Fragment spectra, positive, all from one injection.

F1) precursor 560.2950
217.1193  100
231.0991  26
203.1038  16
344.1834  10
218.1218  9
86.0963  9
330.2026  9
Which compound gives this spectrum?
C24H42N5O10+; most likely C24H41N5O10 as [M+H]+. No structure assigned. Confidence 0.98. Observed at 2.3 min.
Ranked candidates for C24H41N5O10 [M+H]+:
  CCC(C)C(NC(=O)C(CCC(=O)O)NC(=O)C(N)C(C)O)C(=O)N1CCCC1C(=O)NC(C(=O)O)C(C)O (in silico) 0.12
  CC(C)CC(NC(=O)C(CCC(=O)O)NC(=O)C(N)C(C)O)C(=O)N1CCCC1C(=O)NC(C(=O)O)C(C)O (in silico) 0.07
  something else 0.81
Assigned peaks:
  m/z 344.1834 C15H26N3O6+
  m/z 330.2026 C15H28N3O5+
  m/z 231.0991 C12H13N3O2+•
  m/z 217.1193 C9H17N2O4+
  m/z 203.1038 C8H15N2O4+
  m/z 86.0963 C5H12N+

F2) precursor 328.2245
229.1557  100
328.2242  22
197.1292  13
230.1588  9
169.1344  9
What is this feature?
C16H30N3O4+; most likely C16H29N3O4 as [M+H]+. No structure assigned. Class: Carboxylic acids and derivatives. Confidence 0.98. Observed at 2.3 min.
Ranked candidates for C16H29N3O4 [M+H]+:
  Diprotin B, CC(C)CC(NC(=O)C1CCCN1C(=O)C(N)C(C)C)C(=O)O 0.50
  CCC(C)C(NC(=O)C1CCCN1C(=O)C(N)C(C)C)C(=O)O 0.31
  something else 0.19
Assigned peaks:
  m/z 328.2242 precursor
  m/z 229.1557 C11H21N2O3+
  m/z 197.1292 C10H17N2O2+
  m/z 169.1344 C9H17N2O+

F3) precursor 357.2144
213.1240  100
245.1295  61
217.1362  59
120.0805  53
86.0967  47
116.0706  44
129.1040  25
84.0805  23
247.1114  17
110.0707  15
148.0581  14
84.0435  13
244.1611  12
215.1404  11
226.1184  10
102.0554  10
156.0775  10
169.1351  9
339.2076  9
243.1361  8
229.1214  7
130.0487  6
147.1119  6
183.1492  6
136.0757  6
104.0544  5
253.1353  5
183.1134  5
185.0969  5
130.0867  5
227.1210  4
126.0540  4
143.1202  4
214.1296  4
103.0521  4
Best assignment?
C16H29N4O5+; most likely C16H28N4O5 as [M+H]+. No structure assigned. Confidence 0.93. Observed at 2.3 min.
Assigned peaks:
  m/z 245.1295 C14H17N2O2+
  m/z 226.1184 C10H16N3O3+
  m/z 215.1404 C10H19N2O3+
  m/z 213.1240 C10H17N2O3+
  m/z 185.0969 C13H13O+
  m/z 183.1492 C10H19N2O+
  m/z 183.1134 C9H15N2O2+
  m/z 147.1119 C6H15N2O2+
  m/z 136.0757 C8H10NO+
  m/z 130.0867 C6H12NO2+
  m/z 126.0540 C6H8NO2+
  m/z 120.0805 C8H10N+
  m/z 116.0706 C5H10NO2+
  m/z 110.0707 C5H8N3+
  m/z 102.0554 C4H8NO2+
  m/z 86.0967 C5H12N+
  m/z 84.0805 C5H10N+
  m/z 84.0435 C4H6NO+

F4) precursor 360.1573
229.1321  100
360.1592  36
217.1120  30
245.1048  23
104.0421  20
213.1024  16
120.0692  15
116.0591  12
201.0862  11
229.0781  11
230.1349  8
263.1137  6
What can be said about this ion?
Unassigned. Observed at 2.4 min.

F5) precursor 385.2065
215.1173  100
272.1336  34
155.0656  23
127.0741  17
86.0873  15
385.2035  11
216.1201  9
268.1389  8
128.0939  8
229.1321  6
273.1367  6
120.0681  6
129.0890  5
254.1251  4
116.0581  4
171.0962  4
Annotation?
Unknown. Observed at 2.4 min.

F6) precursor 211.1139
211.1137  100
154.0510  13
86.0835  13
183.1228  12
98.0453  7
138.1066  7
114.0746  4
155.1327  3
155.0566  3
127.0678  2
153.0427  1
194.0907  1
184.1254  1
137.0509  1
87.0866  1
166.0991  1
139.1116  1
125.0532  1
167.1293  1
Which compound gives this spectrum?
Not annotated. Observed at 2.4 min.

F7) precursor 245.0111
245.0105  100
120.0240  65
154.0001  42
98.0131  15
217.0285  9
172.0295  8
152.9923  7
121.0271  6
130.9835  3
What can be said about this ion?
Unassigned. Observed at 2.6 min.

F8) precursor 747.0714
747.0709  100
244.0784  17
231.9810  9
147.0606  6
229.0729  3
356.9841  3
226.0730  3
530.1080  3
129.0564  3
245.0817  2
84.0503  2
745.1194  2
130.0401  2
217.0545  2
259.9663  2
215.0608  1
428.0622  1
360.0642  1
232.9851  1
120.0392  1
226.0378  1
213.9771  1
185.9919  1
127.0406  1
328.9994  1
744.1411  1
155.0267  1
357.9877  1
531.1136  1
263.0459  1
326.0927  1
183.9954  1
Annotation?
No annotation. Observed at 2.7 min.

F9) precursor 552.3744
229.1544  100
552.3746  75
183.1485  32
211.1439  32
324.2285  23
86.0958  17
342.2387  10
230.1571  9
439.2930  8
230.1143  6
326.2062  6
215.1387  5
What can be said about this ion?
C28H50N5O6+; most likely C28H49N5O6 as [M+H]+. No structure assigned. Class: Carboxylic acids and derivatives. Confidence 0.96. Observed at 2.8 min.
Ranked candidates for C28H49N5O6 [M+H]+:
  CC(C)CC(N)C(=O)N1CCCC1C(=O)NC(CC(C)C)C(=O)N1CCCC1C(=O)NC(CC(C)C)C(=O)O 0.33
  CCC(C)C(N)C(=O)N1CCCC1C(=O)NC(C(=O)N1CCCC1C(=O)NC(C(=O)O)C(C)CC)C(C)CC (in silico) 0.10
  something else 0.57
Assigned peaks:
  m/z 552.3746 precursor
  m/z 342.2387 C17H32N3O4+
  m/z 326.2062 C16H28N3O4+
  m/z 324.2285 C17H30N3O3+
  m/z 230.1143 C9H16N3O4+
  m/z 229.1544 C11H21N2O3+
  m/z 215.1387 C10H19N2O3+
  m/z 211.1439 C11H19N2O2+
  m/z 183.1485 C10H19N2O+
  m/z 86.0958 C5H12N+

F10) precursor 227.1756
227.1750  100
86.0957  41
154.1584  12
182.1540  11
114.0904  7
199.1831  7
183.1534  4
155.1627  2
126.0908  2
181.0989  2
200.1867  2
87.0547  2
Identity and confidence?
C12H23N2O2+; most likely C12H22N2O2 as [M+H]+. No structure assigned. Confidence 0.97. Observed at 2.8 min.
Ranked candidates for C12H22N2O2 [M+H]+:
  Cyclo(L-leucyl-leucyl), CC(C)CC1NC(=O)C(CC(C)C)NC1=O 0.51
  Cyclo-(Leu-Ile), CCC(C)C1N=C(O)C(CC(C)C)N=C1O 0.04
  something else 0.45
Assigned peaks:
  m/z 227.1750 precursor
  m/z 182.1540 C11H20NO+
  m/z 154.1584 C10H20N+
  m/z 126.0908 C7H12NO+
  m/z 114.0904 C6H12NO+
  m/z 87.0547 C3H7N2O+
  m/z 86.0957 C5H12N+

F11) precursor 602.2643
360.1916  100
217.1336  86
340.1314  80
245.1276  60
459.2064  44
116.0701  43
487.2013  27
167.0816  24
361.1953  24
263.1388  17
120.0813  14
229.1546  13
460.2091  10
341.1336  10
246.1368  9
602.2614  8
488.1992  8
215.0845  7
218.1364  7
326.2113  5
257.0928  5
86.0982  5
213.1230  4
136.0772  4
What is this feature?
C29H40N5O7S+; most likely C29H39N5O7S as [M+H]+. No structure assigned. Confidence 0.96. Observed at 2.8 min.
Ranked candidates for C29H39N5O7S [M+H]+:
  CSCCC(NC(=O)C1CCC(=O)N1)C(=O)N1CCCC1C(=O)NC(Cc1ccccc1)C(=O)N1CCCC1C(=O)O (in silico) 0.22
  something else 0.78
Assigned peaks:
  m/z 602.2614 precursor
  m/z 487.2013 C24H31N4O5S+
  m/z 340.1314 C15H22N3O4S+
  m/z 263.1388 C14H19N2O3+
  m/z 246.1368 C9H20N5OS+
  m/z 245.1276 C14H17N2O2+
  m/z 229.1546 C11H21N2O3+
  m/z 217.1336 C13H17N2O+
  m/z 213.1230 C10H17N2O3+
  m/z 167.0816 C8H11N2O2+
  m/z 120.0813 C8H10N+
  m/z 116.0701 C5H10NO2+

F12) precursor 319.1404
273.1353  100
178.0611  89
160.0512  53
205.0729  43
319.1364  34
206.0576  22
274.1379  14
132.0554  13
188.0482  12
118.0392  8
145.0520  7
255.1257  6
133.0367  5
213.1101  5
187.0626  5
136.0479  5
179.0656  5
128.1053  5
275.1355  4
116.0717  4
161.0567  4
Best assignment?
C15H19N4O4+; most likely C15H18N4O4 as [M+H]+. No structure assigned. Confidence 0.96. Observed at 2.9 min.
Assigned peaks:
  m/z 319.1364 precursor
  m/z 273.1353 C14H17N4O2+
  m/z 178.0611 C8H8N3O2+
  m/z 160.0512 C8H6N3O+
  m/z 132.0554 C7H6N3+
  m/z 118.0392 C6H4N3+

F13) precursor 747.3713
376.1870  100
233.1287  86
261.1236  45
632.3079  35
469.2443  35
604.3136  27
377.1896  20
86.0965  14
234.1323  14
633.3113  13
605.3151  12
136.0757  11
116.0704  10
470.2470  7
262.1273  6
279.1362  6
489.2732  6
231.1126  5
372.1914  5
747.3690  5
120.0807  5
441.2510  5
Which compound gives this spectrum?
C39H51N6O9+; most likely C39H50N6O9 as [M+H]+. No structure assigned. Confidence 0.96. Observed at 2.9 min.
Ranked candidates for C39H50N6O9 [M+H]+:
  CC(C)CC(NC(=O)C(Cc1ccccc1)NC(=O)C1CCC(=O)N1)C(=O)N1CCCC1C(=O)NC(Cc1ccc(O)cc1)C(=O)N1CCCC1C(=O)O (in silico) 0.18
  something else 0.82
Assigned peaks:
  m/z 747.3690 precursor
  m/z 632.3079 C34H42N5O7+
  m/z 376.1870 C19H26N3O5+
  m/z 372.1914 C20H26N3O4+
  m/z 261.1236 C14H17N2O3+
  m/z 233.1287 C13H17N2O2+
  m/z 231.1126 C13H15N2O2+
  m/z 136.0757 C8H10NO+
  m/z 120.0807 C8H10N+
  m/z 116.0704 C5H10NO2+
  m/z 86.0965 C5H12N+

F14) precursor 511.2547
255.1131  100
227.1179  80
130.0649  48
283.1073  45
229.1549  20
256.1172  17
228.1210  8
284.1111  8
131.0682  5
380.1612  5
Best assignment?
C27H35N4O6+; most likely C27H34N4O6 as [M+H]+. No structure assigned. Confidence 0.96. Observed at 3.0 min.
Assigned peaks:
  m/z 283.1073 C16H15N2O3+
  m/z 255.1131 C15H15N2O2+
  m/z 229.1549 C11H21N2O3+
  m/z 227.1179 C14H15N2O+
  m/z 130.0649 C9H8N+

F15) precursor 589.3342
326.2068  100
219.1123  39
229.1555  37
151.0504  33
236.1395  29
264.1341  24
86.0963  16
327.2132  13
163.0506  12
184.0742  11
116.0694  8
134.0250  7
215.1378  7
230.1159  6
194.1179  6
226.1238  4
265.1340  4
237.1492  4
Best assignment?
C29H45N6O7+; most likely C29H44N6O7 as [M+H]+. No structure assigned. Confidence 0.91. Observed at 3.0 min.
Assigned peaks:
  m/z 326.2068 C16H28N3O4+
  m/z 265.1340 C17H17N2O+
  m/z 264.1341 C13H18N3O3+
  m/z 237.1492 C14H21O3+
  m/z 236.1395 C12H18N3O2+
  m/z 229.1555 C11H21N2O3+
  m/z 226.1238 C15H16NO+
  m/z 219.1123 C12H15N2O2+
  m/z 215.1378 C10H19N2O3+
  m/z 194.1179 C11H16NO2+
  m/z 163.0506 C8H7N2O2+
  m/z 151.0504 C7H7N2O2+
  m/z 86.0963 C5H12N+

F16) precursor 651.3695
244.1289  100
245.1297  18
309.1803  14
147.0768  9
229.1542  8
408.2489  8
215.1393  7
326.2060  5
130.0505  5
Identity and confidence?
C31H51N6O9+; most likely C31H50N6O9 as [M+H]+. No structure assigned. Confidence 0.90. Observed at 3.1 min.
Assigned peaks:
  m/z 408.2489 C21H34N3O5+
  m/z 326.2060 C16H28N3O4+
  m/z 244.1289 C10H18N3O4+
  m/z 229.1542 C11H21N2O3+
  m/z 215.1393 C10H19N2O3+
  m/z 147.0768 C5H11N2O3+
  m/z 130.0505 C5H8NO3+

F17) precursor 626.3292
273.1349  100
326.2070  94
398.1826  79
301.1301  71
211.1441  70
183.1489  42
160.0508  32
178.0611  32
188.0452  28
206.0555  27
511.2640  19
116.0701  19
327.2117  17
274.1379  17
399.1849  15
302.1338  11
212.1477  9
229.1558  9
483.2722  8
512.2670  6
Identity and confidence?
C31H44N7O7+; most likely C31H43N7O7 as [M+H]+. No structure assigned. Confidence 0.96. Observed at 3.1 min.
Assigned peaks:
  m/z 511.2640 C26H35N6O5+
  m/z 398.1826 C20H24N5O4+
  m/z 229.1558 C11H21N2O3+
  m/z 211.1441 C11H19N2O2+
  m/z 206.0555 C9H8N3O3+
  m/z 188.0452 C9H6N3O2+
  m/z 183.1489 C10H19N2O+
  m/z 178.0611 C8H8N3O2+
  m/z 160.0508 C8H6N3O+
  m/z 116.0701 C5H10NO2+

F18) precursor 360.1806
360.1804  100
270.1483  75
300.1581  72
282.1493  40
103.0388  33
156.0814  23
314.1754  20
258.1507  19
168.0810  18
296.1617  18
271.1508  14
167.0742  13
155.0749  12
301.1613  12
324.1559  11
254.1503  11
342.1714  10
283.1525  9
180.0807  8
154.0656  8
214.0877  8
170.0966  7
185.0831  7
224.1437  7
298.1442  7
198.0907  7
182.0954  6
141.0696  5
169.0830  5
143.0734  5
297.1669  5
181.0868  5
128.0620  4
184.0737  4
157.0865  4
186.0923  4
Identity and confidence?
C20H26NO5+; most likely C20H25NO5 as [M+H]+. No structure assigned. Confidence 0.96. Observed at 3.2 min.
Assigned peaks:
  m/z 360.1804 precursor
  m/z 342.1714 C20H24NO4+
  m/z 314.1754 C19H24NO3+
  m/z 300.1581 C18H22NO3+
  m/z 298.1442 C18H20NO3+
  m/z 296.1617 C16H24O5+•
  m/z 282.1493 C18H20NO2+
  m/z 270.1483 C17H20NO2+
  m/z 254.1503 C14H22O4+•
  m/z 224.1437 C16H18N+
  m/z 198.0907 C13H12NO+
  m/z 186.0923 C12H12NO+
  m/z 182.0954 C13H12N+
  m/z 181.0868 C10H13O3+
  m/z 180.0807 C13H10N+
  m/z 170.0966 C12H12N+
  m/z 168.0810 C12H10N+
  m/z 156.0814 C11H10N+
  m/z 154.0656 C11H8N+
  m/z 141.0696 C11H9+
  m/z 103.0388 C4H7O3+

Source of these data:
Organism listed for the study: Homo sapiens
MS platform: maXis
This injection: medium: tryptic soy broth; material: culture supernatant; strain: Bacteroides sp. D20; method: C18 reverse phase, positive ESI, maXis Impact HD; extract: SPE, 100% methanol elution; setting: anaerobic
Project: HMP cultures full set
Repository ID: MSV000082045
